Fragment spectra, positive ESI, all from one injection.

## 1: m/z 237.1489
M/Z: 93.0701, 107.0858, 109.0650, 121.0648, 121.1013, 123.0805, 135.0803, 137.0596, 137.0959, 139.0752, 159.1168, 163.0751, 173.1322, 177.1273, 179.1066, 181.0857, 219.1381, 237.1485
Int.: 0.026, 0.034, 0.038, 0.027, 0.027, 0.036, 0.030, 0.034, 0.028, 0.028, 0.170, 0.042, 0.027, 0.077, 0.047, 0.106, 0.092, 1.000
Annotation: C14H21O3+; most likely C14H20O3 as [M+H]+. No structure assigned. Confidence 0.89. Observed at 298 s.
Assigned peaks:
  m/z 93.0701 C7H9+
  m/z 107.0858 C8H11+
  m/z 109.0650 C7H9O+
  m/z 121.0648 C8H9O+
  m/z 121.1013 C9H13+
  m/z 123.0805 C8H11O+
  m/z 135.0803 C9H11O+
  m/z 137.0596 C8H9O2+
  m/z 137.0959 C9H13O+
  m/z 139.0752 C8H11O2+ loss of C6H10O
  m/z 159.1168 C12H15+ loss of C2H6O3
  m/z 163.0751 C10H11O2+ loss of C4H10O
  m/z 173.1322 C13H17+ loss of CH2O2 + H2O
  m/z 177.1273 C12H17O+ loss of C2H4O2
  m/z 179.1066 C11H15O2+ loss of C3H6O
  m/z 181.0857 C10H13O3+ loss of C4H8
  m/z 219.1381 C14H19O2+ loss of H2O
  m/z 237.1485 precursor

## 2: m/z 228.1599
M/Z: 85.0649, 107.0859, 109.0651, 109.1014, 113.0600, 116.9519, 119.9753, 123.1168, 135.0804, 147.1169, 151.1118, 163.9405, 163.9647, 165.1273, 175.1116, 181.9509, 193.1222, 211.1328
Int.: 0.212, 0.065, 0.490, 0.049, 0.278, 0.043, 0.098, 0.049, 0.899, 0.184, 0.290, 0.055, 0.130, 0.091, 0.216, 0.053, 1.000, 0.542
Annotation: The ion is C12H22NO3+. Confidence 1.00. Observed at 299 s.
Assigned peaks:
  m/z 85.0649 C5H9O+
  m/z 107.0859 C8H11+
  m/z 109.0651 C7H9O+
  m/z 109.1014 C8H13+
  m/z 113.0600 C6H9O2+
  m/z 123.1168 C9H15+
  m/z 135.0804 C9H11O+ loss of C3H11NO2
  m/z 147.1169 C11H15+ loss of CH7NO3
  m/z 151.1118 C10H15O+ loss of C2H7NO2
  m/z 165.1273 C11H17O+ loss of CH5NO2
  m/z 175.1116 C12H15O+ loss of 2 H2O + NH3
  m/z 193.1222 C12H17O2+ loss of H2O + NH3
  m/z 211.1328 C12H19O3+ loss of NH3

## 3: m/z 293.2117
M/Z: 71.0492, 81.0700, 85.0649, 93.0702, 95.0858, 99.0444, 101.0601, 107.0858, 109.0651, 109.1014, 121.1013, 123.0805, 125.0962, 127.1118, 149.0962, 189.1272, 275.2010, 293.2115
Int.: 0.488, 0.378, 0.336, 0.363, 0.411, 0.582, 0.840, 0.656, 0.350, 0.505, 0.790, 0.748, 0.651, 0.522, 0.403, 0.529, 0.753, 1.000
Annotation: The ion is C18H29O3+. Confidence 1.00. Observed at 299 s.
Assigned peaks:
  m/z 71.0492 C4H7O+
  m/z 81.0700 C6H9+
  m/z 85.0649 C5H9O+
  m/z 93.0702 C7H9+
  m/z 95.0858 C7H11+
  m/z 99.0444 C5H7O2+
  m/z 101.0601 C5H9O2+
  m/z 107.0858 C8H11+
  m/z 109.0651 C7H9O+
  m/z 109.1014 C8H13+
  m/z 121.1013 C9H13+
  m/z 123.0805 C8H11O+
  m/z 125.0962 C8H13O+
  m/z 127.1118 C8H15O+
  m/z 149.0962 C10H13O+
  m/z 189.1272 C13H17O+
  m/z 275.2010 C18H27O2+ loss of H2O
  m/z 293.2115 precursor

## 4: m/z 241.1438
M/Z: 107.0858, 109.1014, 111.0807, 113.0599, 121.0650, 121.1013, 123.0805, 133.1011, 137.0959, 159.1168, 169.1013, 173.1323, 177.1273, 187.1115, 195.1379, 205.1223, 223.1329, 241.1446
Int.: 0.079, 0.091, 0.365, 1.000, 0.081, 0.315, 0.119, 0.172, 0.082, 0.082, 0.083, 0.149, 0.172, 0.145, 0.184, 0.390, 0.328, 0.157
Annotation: The ion is C13H21O4+. Confidence 0.98. Observed at 300 s.
Assigned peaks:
  m/z 107.0858 C8H11+
  m/z 109.1014 C8H13+
  m/z 111.0807 C7H11O+
  m/z 113.0599 C6H9O2+
  m/z 121.0650 C8H9O+
  m/z 121.1013 C9H13+
  m/z 123.0805 C8H11O+
  m/z 133.1011 C10H13+
  m/z 137.0959 C9H13O+
  m/z 159.1168 C12H15+ loss of CH6O4
  m/z 169.1013 C13H13+ loss of H8O4
  m/z 177.1273 C12H17O+ loss of CH2O2 + H2O
  m/z 187.1115 C13H15O+ loss of 3 H2O
  m/z 195.1379 C12H19O2+ loss of CH2O2
  m/z 205.1223 C13H17O2+ loss of 2 H2O
  m/z 223.1329 C13H19O3+ loss of H2O
  m/z 241.1446 precursor

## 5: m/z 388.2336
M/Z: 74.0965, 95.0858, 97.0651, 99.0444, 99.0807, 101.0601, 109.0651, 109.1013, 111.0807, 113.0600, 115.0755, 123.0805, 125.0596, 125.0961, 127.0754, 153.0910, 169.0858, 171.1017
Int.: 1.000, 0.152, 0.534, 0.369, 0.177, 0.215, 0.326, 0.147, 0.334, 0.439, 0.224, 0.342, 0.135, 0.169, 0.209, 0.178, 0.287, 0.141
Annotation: The ion is C19H34NO7+. Confidence 0.98. Observed at 300 s.
Assigned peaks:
  m/z 95.0858 C7H11+
  m/z 97.0651 C6H9O+
  m/z 99.0444 C5H7O2+
  m/z 99.0807 C6H11O+
  m/z 101.0601 C5H9O2+
  m/z 109.0651 C7H9O+
  m/z 109.1013 C8H13+
  m/z 111.0807 C7H11O+
  m/z 113.0600 C6H9O2+
  m/z 115.0755 C6H11O2+
  m/z 123.0805 C8H11O+
  m/z 125.0596 C7H9O2+
  m/z 125.0961 C8H13O+
  m/z 127.0754 C7H11O2+
  m/z 153.0910 C9H13O2+
  m/z 169.0858 C9H13O3+
  m/z 171.1017 C9H15O3+

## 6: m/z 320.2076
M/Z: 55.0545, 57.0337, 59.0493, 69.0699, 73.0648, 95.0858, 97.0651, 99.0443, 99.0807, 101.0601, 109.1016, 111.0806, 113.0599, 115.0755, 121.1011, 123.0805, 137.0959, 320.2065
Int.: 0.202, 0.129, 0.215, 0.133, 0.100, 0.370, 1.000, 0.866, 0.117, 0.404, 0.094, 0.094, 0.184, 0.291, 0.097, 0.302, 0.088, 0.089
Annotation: C15H30NO6+; most likely C15H26O6 as [M+NH4]+. No structure assigned. Confidence 0.94. Observed at 301 s.
Possible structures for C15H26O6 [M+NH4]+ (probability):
  CC1(C)OCC(C2OC(C)(C)OC2C2COC(C)(C)O2)O1: 23%
  CC1(C)OCC(C2OC(C)(C)OC3COC(C)(C)OC32)O1: 4%
  something else: 73%
Assigned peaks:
  m/z 55.0545 C4H7+
  m/z 57.0337 C3H5O+
  m/z 59.0493 C3H7O+
  m/z 69.0699 C5H9+
  m/z 73.0648 C4H9O+
  m/z 95.0858 C7H11+
  m/z 97.0651 C6H9O+
  m/z 99.0443 C5H7O2+
  m/z 99.0807 C6H11O+
  m/z 101.0601 C5H9O2+
  m/z 109.1016 C8H13+
  m/z 111.0806 C7H11O+
  m/z 113.0599 C6H9O2+
  m/z 115.0755 C6H11O2+
  m/z 121.1011 C9H13+
  m/z 123.0805 C8H11O+
  m/z 137.0959 C9H13O+
  m/z 320.2065 precursor

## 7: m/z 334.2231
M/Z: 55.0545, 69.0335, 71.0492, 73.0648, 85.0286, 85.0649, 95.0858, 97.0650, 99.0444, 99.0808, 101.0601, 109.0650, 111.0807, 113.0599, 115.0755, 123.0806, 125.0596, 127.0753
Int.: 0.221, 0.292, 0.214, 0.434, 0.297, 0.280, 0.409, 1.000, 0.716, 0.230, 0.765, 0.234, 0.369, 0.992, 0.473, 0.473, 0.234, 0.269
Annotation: C16H32NO6+; most likely C16H28O6 as [M+NH4]+. No structure assigned. Confidence 0.95. Observed at 301 s.
Assigned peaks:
  m/z 55.0545 C4H7+
  m/z 69.0335 C4H5O+
  m/z 71.0492 C4H7O+
  m/z 73.0648 C4H9O+
  m/z 85.0286 C4H5O2+
  m/z 85.0649 C5H9O+
  m/z 95.0858 C7H11+
  m/z 97.0650 C6H9O+
  m/z 99.0444 C5H7O2+
  m/z 99.0808 C6H11O+
  m/z 101.0601 C5H9O2+
  m/z 109.0650 C7H9O+
  m/z 111.0807 C7H11O+
  m/z 113.0599 C6H9O2+
  m/z 115.0755 C6H11O2+
  m/z 123.0806 C8H11O+
  m/z 125.0596 C7H9O2+
  m/z 127.0753 C7H11O2+

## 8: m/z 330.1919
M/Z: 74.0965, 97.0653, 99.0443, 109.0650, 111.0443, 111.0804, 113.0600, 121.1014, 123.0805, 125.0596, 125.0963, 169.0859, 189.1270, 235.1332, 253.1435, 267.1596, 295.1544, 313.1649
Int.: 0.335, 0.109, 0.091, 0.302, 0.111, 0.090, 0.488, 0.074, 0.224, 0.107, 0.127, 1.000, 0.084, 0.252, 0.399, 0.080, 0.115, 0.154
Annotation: The ion is C16H28NO6+. Confidence 1.00. Observed at 303 s.
Assigned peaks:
  m/z 97.0653 C6H9O+
  m/z 99.0443 C5H7O2+
  m/z 109.0650 C7H9O+
  m/z 111.0443 C6H7O2+
  m/z 111.0804 C7H11O+
  m/z 113.0600 C6H9O2+
  m/z 121.1014 C9H13+
  m/z 123.0805 C8H11O+
  m/z 125.0596 C7H9O2+
  m/z 125.0963 C8H13O+
  m/z 169.0859 C9H13O3+
  m/z 189.1270 C13H17O+
  m/z 235.1332 C14H19O3+ loss of C2H9NO3
  m/z 253.1435 C14H21O4+ loss of C2H7NO2
  m/z 267.1596 C15H23O4+ loss of CH5NO2
  m/z 295.1544 C16H23O5+ loss of H2O + NH3
  m/z 313.1649 C16H25O6+ loss of NH3

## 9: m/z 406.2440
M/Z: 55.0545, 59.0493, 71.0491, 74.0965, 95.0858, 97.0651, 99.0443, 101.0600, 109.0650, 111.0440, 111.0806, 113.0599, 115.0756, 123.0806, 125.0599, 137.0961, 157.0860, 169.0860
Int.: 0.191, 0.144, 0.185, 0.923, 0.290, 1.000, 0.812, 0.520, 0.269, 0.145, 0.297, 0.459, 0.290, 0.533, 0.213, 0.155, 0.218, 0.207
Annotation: The ion is C19H36NO8+. Confidence 0.91. Observed at 306 s.
Assigned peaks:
  m/z 55.0545 C4H7+
  m/z 59.0493 C3H7O+
  m/z 71.0491 C4H7O+
  m/z 95.0858 C7H11+
  m/z 97.0651 C6H9O+
  m/z 99.0443 C5H7O2+
  m/z 101.0600 C5H9O2+
  m/z 109.0650 C7H9O+
  m/z 111.0440 C6H7O2+
  m/z 111.0806 C7H11O+
  m/z 113.0599 C6H9O2+
  m/z 115.0756 C6H11O2+
  m/z 123.0806 C8H11O+
  m/z 125.0599 C7H9O2+
  m/z 137.0961 C9H13O+
  m/z 157.0860 C8H13O3+
  m/z 169.0860 C9H13O3+

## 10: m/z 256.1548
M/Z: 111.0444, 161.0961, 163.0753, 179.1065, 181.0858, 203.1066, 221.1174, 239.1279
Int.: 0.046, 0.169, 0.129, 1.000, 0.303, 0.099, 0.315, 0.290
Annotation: C13H22NO4+; most likely C13H18O4 as [M+NH4]+. No structure assigned. Confidence 0.99. Observed at 306 s.
Assigned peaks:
  m/z 111.0444 C6H7O2+
  m/z 161.0961 C11H13O+ loss of C2H9NO3
  m/z 163.0753 C10H11O2+ loss of C3H11NO2
  m/z 179.1065 C11H15O2+ loss of C2H7NO2
  m/z 181.0858 C10H13O3+ loss of C3H9NO
  m/z 203.1066 C13H15O2+ loss of 2 H2O + NH3
  m/z 221.1174 C13H17O3+ loss of H2O + NH3
  m/z 239.1279 C13H19O4+ loss of NH3

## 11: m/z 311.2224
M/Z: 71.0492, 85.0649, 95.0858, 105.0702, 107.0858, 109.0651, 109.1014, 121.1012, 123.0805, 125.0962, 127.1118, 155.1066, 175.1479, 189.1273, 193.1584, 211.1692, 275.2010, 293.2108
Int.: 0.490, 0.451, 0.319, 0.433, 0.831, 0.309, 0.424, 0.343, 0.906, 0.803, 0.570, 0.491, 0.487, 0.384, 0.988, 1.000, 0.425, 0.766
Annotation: The ion is C18H31O4+. Confidence 1.00. Observed at 306 s.
Assigned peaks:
  m/z 71.0492 C4H7O+
  m/z 85.0649 C5H9O+
  m/z 95.0858 C7H11+
  m/z 105.0702 C8H9+
  m/z 107.0858 C8H11+
  m/z 109.0651 C7H9O+
  m/z 109.1014 C8H13+
  m/z 121.1012 C9H13+
  m/z 123.0805 C8H11O+
  m/z 125.0962 C8H13O+
  m/z 127.1118 C8H15O+
  m/z 155.1066 C9H15O2+
  m/z 175.1479 C13H19+
  m/z 193.1584 C13H21O+
  m/z 211.1692 C13H23O2+
  m/z 275.2010 C18H27O2+ loss of 2 H2O
  m/z 293.2108 C18H29O3+ loss of H2O

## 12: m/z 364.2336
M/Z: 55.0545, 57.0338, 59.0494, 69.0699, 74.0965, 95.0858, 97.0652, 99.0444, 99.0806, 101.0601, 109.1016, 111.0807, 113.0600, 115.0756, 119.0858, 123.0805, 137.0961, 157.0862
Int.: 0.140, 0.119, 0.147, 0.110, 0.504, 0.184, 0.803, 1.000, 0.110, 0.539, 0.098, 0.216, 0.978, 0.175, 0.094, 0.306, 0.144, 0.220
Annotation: The ion is C17H34NO7+. Confidence 0.99. Observed at 307 s.
Assigned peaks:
  m/z 55.0545 C4H7+
  m/z 57.0338 C3H5O+
  m/z 59.0494 C3H7O+
  m/z 69.0699 C5H9+
  m/z 95.0858 C7H11+
  m/z 97.0652 C6H9O+
  m/z 99.0444 C5H7O2+
  m/z 99.0806 C6H11O+
  m/z 101.0601 C5H9O2+
  m/z 109.1016 C8H13+
  m/z 111.0807 C7H11O+
  m/z 113.0600 C6H9O2+
  m/z 115.0756 C6H11O2+
  m/z 119.0858 C9H11+
  m/z 123.0805 C8H11O+
  m/z 137.0961 C9H13O+
  m/z 157.0862 C8H13O3+

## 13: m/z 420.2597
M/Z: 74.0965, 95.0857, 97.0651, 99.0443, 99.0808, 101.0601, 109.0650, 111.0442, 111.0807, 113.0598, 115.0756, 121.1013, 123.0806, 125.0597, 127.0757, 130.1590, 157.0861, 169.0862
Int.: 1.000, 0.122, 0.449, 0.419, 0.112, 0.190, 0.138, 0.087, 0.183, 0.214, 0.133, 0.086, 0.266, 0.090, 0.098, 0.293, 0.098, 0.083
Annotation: The ion is C20H38NO8+. Confidence 0.96. Observed at 307 s.
Assigned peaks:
  m/z 95.0857 C7H11+
  m/z 97.0651 C6H9O+
  m/z 99.0443 C5H7O2+
  m/z 99.0808 C6H11O+
  m/z 101.0601 C5H9O2+
  m/z 109.0650 C7H9O+
  m/z 111.0442 C6H7O2+
  m/z 111.0807 C7H11O+
  m/z 113.0598 C6H9O2+
  m/z 115.0756 C6H11O2+
  m/z 121.1013 C9H13+
  m/z 123.0806 C8H11O+
  m/z 125.0597 C7H9O2+
  m/z 127.0757 C7H11O2+
  m/z 157.0861 C8H13O3+
  m/z 169.0862 C9H13O3+

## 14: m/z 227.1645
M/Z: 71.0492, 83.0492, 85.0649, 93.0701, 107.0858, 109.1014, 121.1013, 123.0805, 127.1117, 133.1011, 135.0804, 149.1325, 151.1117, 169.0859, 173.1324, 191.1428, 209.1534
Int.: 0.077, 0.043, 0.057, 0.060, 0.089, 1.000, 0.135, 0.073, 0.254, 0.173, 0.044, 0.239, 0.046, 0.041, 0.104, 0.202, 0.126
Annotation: C13H23O3+; most likely C13H22O3 as [M+H]+. No structure assigned. Confidence 0.92. Observed at 307 s.
Assigned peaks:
  m/z 71.0492 C4H7O+
  m/z 83.0492 C5H7O+
  m/z 85.0649 C5H9O+
  m/z 93.0701 C7H9+
  m/z 107.0858 C8H11+
  m/z 109.1014 C8H13+
  m/z 121.1013 C9H13+
  m/z 123.0805 C8H11O+
  m/z 127.1117 C8H15O+
  m/z 133.1011 C10H13+ loss of C3H10O3
  m/z 149.1325 C11H17+ loss of C2H6O3
  m/z 151.1117 C10H15O+ loss of C3H8O2
  m/z 169.0859 C9H13O3+ loss of C4H10
  m/z 173.1324 C13H17+ loss of 3 H2O
  m/z 191.1428 C13H19O+ loss of 2 H2O
  m/z 209.1534 C13H21O2+ loss of H2O

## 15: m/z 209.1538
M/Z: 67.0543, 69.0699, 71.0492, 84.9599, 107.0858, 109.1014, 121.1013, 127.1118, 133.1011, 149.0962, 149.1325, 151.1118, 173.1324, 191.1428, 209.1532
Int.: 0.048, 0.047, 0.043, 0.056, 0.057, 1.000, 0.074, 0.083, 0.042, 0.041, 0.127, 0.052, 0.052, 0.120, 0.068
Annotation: The ion is C13H21O2+. Confidence 1.00. Observed at 307 s.
Assigned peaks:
  m/z 67.0543 C5H7+
  m/z 69.0699 C5H9+
  m/z 71.0492 C4H7O+
  m/z 107.0858 C8H11+
  m/z 109.1014 C8H13+
  m/z 121.1013 C9H13+ loss of C4H8O2
  m/z 127.1118 C8H15O+ loss of C5H6O
  m/z 133.1011 C10H13+ loss of C3H8O2
  m/z 149.0962 C10H13O+ loss of C3H8O
  m/z 149.1325 C11H17+ loss of C2H4O2
  m/z 151.1118 C10H15O+ loss of C3H6O
  m/z 173.1324 C13H17+ loss of 2 H2O
  m/z 191.1428 C13H19O+ loss of H2O
  m/z 209.1532 precursor

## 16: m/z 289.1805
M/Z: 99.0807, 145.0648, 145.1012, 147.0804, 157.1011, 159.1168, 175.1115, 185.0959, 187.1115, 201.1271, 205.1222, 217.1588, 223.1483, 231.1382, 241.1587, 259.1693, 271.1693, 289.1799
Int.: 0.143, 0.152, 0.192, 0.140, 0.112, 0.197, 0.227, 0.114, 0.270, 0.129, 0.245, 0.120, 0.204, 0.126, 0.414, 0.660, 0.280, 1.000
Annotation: The ion is C18H25O3+. Confidence 1.00. Observed at 309 s.
Assigned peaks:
  m/z 99.0807 C6H11O+
  m/z 145.0648 C10H9O+
  m/z 145.1012 C11H13+
  m/z 147.0804 C10H11O+
  m/z 157.1011 C12H13+
  m/z 159.1168 C12H15+
  m/z 175.1115 C12H15O+
  m/z 185.0959 C13H13O+
  m/z 187.1115 C13H15O+
  m/z 201.1271 C14H17O+ loss of C4H8O2
  m/z 205.1222 C13H17O2+ loss of C5H8O
  m/z 217.1588 C15H21O+ loss of C3H4O2
  m/z 223.1483 C17H19+ loss of CH6O3
  m/z 231.1382 C15H19O2+ loss of C3H6O
  m/z 241.1587 C17H21O+ loss of CH4O2
  m/z 259.1693 C17H23O2+ loss of CH2O
  m/z 271.1693 C18H23O2+ loss of H2O
  m/z 289.1799 precursor

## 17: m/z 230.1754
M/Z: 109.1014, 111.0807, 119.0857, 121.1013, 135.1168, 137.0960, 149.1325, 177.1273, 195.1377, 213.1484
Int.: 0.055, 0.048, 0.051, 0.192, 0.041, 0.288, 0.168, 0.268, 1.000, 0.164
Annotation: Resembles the [M+NH4]+ spectrum of 2-((1S)-1-Hydroxypentyl)-4-methoxy-2,3-dihydropyran-6-one (CCCCC(O)C1CC(OC)=CC(=O)O1, m/z 232.1543); the precursor differs by +CH2 -O. So [M+NH4]+ of C12H20O3. Treat the relationship as a lead only. Observed at 310 s.
Assigned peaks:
  m/z 109.1014 C8H13+
  m/z 111.0807 C7H11O+
  m/z 119.0857 C9H11+
  m/z 121.1013 C9H13+
  m/z 135.1168 C10H15+ loss of C2H9NO3
  m/z 137.0960 C9H13O+ loss of C3H11NO2
  m/z 149.1325 C11H17+ loss of CH7NO3
  m/z 177.1273 C12H17O+ loss of 2 H2O + NH3
  m/z 195.1377 C12H19O2+ loss of H2O + NH3
  m/z 213.1484 C12H21O3+ loss of NH3

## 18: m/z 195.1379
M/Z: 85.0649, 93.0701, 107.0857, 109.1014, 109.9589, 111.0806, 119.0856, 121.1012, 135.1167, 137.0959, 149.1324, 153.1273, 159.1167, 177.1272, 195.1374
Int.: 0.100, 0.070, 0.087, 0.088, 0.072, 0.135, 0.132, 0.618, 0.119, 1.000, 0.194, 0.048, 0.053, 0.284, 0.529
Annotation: The ion is C12H19O2+. Confidence 1.00. Observed at 310 s.
Assigned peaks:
  m/z 85.0649 C5H9O+
  m/z 93.0701 C7H9+
  m/z 107.0857 C8H11+ loss of C4H8O2
  m/z 109.1014 C8H13+ loss of C4H6O2
  m/z 111.0806 C7H11O+ loss of C5H8O
  m/z 119.0856 C9H11+ loss of C3H8O2
  m/z 121.1012 C9H13+ loss of C3H6O2
  m/z 135.1167 C10H15+ loss of C2H4O2
  m/z 137.0959 C9H13O+ loss of C3H6O
  m/z 149.1324 C11H17+ loss of CH2O2
  m/z 153.1273 C10H17O+ loss of C2H2O
  m/z 159.1167 C12H15+ loss of 2 H2O
  m/z 177.1272 C12H17O+ loss of H2O
  m/z 195.1374 precursor

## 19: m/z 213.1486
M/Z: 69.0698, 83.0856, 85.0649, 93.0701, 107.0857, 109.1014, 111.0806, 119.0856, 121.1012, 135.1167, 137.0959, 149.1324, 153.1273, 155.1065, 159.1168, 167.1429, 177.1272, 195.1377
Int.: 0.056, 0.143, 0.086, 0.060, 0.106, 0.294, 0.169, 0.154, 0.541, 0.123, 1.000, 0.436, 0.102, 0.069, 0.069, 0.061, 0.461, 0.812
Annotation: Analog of gamma-Decalactone (CCCCCCC1CCC(=O)O1); mass difference +42.0106, +C2H2O. Likely C12H20O3, observed as [M+H]+. The scaffold is a hypothesis. May be an in-source fragment of scan 17. Observed at 311 s.
Assigned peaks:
  m/z 69.0698 C5H9+
  m/z 83.0856 C6H11+
  m/z 85.0649 C5H9O+
  m/z 93.0701 C7H9+
  m/z 107.0857 C8H11+
  m/z 109.1014 C8H13+
  m/z 111.0806 C7H11O+
  m/z 119.0856 C9H11+ loss of C3H10O3
  m/z 135.1167 C10H15+ loss of C2H6O3
  m/z 137.0959 C9H13O+ loss of C3H8O2
  m/z 153.1273 C10H17O+ loss of C2H4O2
  m/z 155.1065 C9H15O2+ loss of C3H6O
  m/z 177.1272 C12H17O+ loss of 2 H2O
  m/z 195.1377 C12H19O2+ loss of H2O

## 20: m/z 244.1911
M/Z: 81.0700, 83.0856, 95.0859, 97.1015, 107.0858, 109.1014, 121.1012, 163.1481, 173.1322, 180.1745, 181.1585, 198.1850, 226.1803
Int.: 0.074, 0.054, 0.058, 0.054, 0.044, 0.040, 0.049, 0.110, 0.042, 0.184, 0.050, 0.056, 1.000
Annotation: C13H26NO3+; most likely C13H25NO3 as [M+H]+. No structure assigned. Confidence 0.98. Observed at 311 s.
Possible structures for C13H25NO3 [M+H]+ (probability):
  13-amino-13-oxotridecanoic acid, NC(=O)CCCCCCCCCCCC(=O)O (in silico): 21%
  something else: 79%
Assigned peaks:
  m/z 81.0700 C6H9+
  m/z 83.0856 C6H11+
  m/z 95.0859 C7H11+
  m/z 97.1015 C7H13+
  m/z 107.0858 C8H11+
  m/z 109.1014 C8H13+
  m/z 121.1012 C9H13+
  m/z 163.1481 C12H19+ loss of CH7NO3
  m/z 173.1322 C13H17+ loss of H9NO3
  m/z 180.1745 C12H22N+ loss of CH2O2 + H2O
  m/z 181.1585 C12H21O+ loss of CH5NO2
  m/z 198.1850 C12H24NO+ loss of CH2O2
  m/z 226.1803 C13H24NO2+ loss of H2O

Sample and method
Study organism: Cyanobacteria
Acquired on: Q Exactive
Study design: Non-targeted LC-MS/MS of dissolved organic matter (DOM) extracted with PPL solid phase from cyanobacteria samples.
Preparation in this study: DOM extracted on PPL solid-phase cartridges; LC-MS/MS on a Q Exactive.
Extract: PPL solid phase extraction
Material: dissolved organic matter PPL extract
Data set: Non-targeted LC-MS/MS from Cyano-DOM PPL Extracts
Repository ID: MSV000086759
